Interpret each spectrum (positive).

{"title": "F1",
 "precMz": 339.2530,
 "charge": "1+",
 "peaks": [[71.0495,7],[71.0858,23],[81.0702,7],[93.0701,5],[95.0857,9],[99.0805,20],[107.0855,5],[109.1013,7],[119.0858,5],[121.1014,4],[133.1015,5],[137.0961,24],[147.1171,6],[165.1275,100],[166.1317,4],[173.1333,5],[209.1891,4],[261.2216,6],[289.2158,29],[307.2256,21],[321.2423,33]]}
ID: The ion is C20H35O4+. Confidence 1.00. tR 4.8 min.

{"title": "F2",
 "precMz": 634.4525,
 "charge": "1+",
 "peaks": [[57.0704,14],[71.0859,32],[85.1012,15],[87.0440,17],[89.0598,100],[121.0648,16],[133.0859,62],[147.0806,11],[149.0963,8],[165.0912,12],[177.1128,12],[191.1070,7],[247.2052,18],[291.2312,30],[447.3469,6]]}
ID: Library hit: Nonoxynol-9; C33H60O10; [M+NH4]+; C(CCCC)CCCCc1ccc(OCCOCCOCCOCCOCCOCCOCCOCCOCCO)cc1. tR 4.7 min.

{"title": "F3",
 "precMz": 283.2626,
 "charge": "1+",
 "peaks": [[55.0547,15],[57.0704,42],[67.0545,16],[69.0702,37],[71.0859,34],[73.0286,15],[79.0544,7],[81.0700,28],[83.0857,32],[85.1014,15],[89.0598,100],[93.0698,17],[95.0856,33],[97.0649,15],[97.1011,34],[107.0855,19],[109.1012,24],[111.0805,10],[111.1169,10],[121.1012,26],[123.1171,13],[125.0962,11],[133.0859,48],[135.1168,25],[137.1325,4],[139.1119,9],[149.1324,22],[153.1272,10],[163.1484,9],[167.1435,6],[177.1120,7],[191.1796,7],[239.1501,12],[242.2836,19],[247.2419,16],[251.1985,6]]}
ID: The ion is C18H35O2+. Confidence 1.00. tR 4.8 min.

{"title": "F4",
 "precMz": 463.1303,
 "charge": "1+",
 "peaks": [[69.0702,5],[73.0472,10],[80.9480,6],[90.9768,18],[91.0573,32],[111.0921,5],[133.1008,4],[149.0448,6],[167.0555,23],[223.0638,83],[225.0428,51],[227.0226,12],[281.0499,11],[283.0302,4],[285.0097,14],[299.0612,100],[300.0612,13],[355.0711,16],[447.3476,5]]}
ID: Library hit: CC1CN(c2ccc(OC(F)(F)F)cc2)CC(C)N1S(=O)(=O)c1cccc2c1CC(C(=O)O)C2; C23H25F3N2O5S; [M+H-2H2O]+. tR 5.2 min.

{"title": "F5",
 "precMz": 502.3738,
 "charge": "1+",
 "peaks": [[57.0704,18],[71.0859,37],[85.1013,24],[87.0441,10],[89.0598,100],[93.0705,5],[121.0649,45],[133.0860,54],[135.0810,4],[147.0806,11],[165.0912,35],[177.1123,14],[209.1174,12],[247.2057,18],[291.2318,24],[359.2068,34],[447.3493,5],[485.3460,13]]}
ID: The ion is C27H52NO7+. Confidence 1.00. tR 4.8 min.

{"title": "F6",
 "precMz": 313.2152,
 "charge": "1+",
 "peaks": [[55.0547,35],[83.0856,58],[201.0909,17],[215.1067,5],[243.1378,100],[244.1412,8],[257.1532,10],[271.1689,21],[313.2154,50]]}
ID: The ion is C21H29O2+. Confidence 0.98. tR 5.0 min.
Chance of each structure for C21H28O2 [M+H]+: COc1cc2c(OC)cc3c(c2cc1C(C)C)CCCC3(C)C 0.07; COc1cc2c3c(cc(OC)c2cc1C(C)C)C(C)(C)CCC3 0.05; COc1c(C(C)C)cc2ccc3c(c2c1OC)CCCC3(C)C 0.05; COc1cc2c(cc1C(C)C)C(=O)C=C1C(C)(C)CCCC12C 0.03; not listed 0.80

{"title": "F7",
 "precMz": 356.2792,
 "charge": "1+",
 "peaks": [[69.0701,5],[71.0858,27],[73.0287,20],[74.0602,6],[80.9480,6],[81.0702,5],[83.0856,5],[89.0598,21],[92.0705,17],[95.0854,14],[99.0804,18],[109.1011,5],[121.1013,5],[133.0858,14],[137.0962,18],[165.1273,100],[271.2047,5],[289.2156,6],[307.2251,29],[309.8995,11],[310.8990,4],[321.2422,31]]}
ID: C20H38NO4+; most likely C20H34O4 as [M+NH4]+. No structure assigned. Confidence 0.99. tR 4.9 min.

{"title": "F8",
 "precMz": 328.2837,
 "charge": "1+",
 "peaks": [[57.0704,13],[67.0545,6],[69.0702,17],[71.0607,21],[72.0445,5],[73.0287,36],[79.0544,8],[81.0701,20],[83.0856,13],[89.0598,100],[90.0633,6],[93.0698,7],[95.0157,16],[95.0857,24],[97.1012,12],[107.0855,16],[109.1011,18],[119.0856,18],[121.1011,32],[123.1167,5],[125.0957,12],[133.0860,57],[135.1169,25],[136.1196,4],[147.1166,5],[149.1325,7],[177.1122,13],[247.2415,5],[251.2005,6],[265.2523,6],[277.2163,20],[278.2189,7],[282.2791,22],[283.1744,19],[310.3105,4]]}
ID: The ion is C19H38NO3+. Confidence 1.00. tR 4.9 min.

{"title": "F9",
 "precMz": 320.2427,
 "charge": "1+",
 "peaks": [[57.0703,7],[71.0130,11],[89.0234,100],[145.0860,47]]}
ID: The ion is C16H34NO5+. Confidence 0.99. tR 5.0 min.

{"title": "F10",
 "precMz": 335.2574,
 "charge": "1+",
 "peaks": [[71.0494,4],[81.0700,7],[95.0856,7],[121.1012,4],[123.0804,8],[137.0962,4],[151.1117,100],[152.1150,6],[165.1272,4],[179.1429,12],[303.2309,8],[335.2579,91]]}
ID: C21H35O3+; most likely C21H34O3 as [M+H]+. No structure assigned. Confidence 0.83. tR 5.1 min.
Chance of each structure for C21H34O3 [M+H]+: CCCc1oc(C=CCCCCCCCCC(=O)OC)c(C)c1C (in silico) 0.16; COC(=O)CC(C)CCC1(C)C2=C(CCC1C)C(C)(C)C(=O)CC2 0.03; not listed 0.81

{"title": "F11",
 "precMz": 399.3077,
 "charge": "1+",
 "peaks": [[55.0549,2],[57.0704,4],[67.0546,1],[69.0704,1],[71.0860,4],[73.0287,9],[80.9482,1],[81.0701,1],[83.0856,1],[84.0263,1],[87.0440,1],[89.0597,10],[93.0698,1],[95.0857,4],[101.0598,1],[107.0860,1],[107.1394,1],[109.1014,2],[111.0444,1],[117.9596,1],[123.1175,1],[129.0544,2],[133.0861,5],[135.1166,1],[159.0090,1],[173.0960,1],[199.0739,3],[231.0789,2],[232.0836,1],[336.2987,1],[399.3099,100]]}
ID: C21H44NaO5+; most likely C21H44O5 as [M+Na]+. No structure assigned. This ion alone may not settle the call. Confidence 0.91. tR 5.1 min.

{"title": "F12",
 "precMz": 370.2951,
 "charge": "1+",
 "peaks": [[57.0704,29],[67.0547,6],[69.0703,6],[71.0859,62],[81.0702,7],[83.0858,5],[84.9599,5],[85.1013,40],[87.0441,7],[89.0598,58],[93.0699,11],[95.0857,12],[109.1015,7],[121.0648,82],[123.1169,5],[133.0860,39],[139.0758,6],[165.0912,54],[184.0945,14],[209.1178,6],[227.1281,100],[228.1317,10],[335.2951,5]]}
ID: C21H40NO4+; most likely C21H36O4 as [M+NH4]+. No structure assigned. Confidence 0.96. tR 4.8 min.
Chance of each structure for C21H36O4 [M+NH4]+: CCCCCCC(C)(C)c1ccc(OCCOCCOCCO)cc1 0.30; not listed 0.70

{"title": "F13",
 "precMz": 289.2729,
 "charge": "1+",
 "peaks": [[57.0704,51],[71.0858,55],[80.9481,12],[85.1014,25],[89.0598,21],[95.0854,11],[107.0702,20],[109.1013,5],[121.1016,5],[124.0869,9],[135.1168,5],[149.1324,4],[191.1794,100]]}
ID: C17H37O3+; most likely C17H36O3 as [M+H]+. No structure assigned. Confidence 0.93. tR 5.0 min.
Chance of each structure for C17H36O3 [M+H]+: 2-(2-tridecoxyethoxy)ethanol, CCCCCCCCCCCCCOCCOCCO 0.39; not listed 0.61

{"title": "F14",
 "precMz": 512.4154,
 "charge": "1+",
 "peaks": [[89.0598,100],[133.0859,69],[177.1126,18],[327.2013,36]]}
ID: C26H58NO8+; most likely C26H54O8 as [M+NH4]+. No structure assigned. Confidence 0.96. tR 4.8 min.
Chance of each structure for C26H54O8 [M+NH4]+: Dodecylheptaglycol, CCCCCCCCCCCCOCCOCCOCCOCCOCCOCCOCCO 0.30; CCCCCCCCCCC(C)OCCOCCOCCOCCOCCOCCOCCO (in silico) 0.05; not listed 0.65

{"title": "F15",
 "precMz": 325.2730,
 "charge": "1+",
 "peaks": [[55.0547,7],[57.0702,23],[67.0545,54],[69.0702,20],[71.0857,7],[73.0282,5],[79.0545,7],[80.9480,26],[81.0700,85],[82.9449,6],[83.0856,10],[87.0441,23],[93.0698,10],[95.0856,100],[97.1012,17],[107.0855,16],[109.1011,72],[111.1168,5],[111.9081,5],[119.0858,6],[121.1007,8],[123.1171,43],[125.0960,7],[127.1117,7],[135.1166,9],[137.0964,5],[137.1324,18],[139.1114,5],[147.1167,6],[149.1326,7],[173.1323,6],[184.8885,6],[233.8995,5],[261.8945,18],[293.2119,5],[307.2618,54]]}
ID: The ion is C20H37O3+. Confidence 1.00. tR 5.1 min.

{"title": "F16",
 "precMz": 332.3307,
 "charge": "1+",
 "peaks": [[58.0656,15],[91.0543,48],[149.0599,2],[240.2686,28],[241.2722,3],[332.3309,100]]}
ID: The ion is C23H42N+. Confidence 1.00. tR 4.7 min.

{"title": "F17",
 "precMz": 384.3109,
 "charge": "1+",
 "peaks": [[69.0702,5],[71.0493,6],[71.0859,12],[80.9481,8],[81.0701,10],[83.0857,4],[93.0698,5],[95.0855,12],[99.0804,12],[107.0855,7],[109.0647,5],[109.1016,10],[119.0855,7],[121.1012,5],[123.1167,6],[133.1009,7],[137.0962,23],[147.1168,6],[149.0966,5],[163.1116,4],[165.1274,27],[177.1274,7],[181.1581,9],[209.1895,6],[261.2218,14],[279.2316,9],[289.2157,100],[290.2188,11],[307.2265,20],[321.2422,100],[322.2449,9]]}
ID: C22H42NO4+; most likely C22H38O4 as [M+NH4]+. No structure assigned. Confidence 0.95. tR 4.9 min.

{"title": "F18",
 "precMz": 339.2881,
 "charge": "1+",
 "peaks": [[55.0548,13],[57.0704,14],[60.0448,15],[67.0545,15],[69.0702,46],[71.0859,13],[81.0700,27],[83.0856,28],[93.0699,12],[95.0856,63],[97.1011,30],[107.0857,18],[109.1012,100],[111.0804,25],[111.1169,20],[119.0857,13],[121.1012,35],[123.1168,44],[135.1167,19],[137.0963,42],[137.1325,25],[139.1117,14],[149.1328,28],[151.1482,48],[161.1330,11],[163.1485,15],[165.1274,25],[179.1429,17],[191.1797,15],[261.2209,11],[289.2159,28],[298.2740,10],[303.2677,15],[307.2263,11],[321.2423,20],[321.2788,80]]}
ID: The ion is C21H39O3+. Confidence 0.99. tR 4.9 min.

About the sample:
Source given for the study: environmental samples
MS platform: Q Exactive
Preparation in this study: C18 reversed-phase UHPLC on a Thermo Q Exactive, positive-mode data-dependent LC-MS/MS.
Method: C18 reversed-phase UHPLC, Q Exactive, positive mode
Title: EMP 500 Metabolomics
Repository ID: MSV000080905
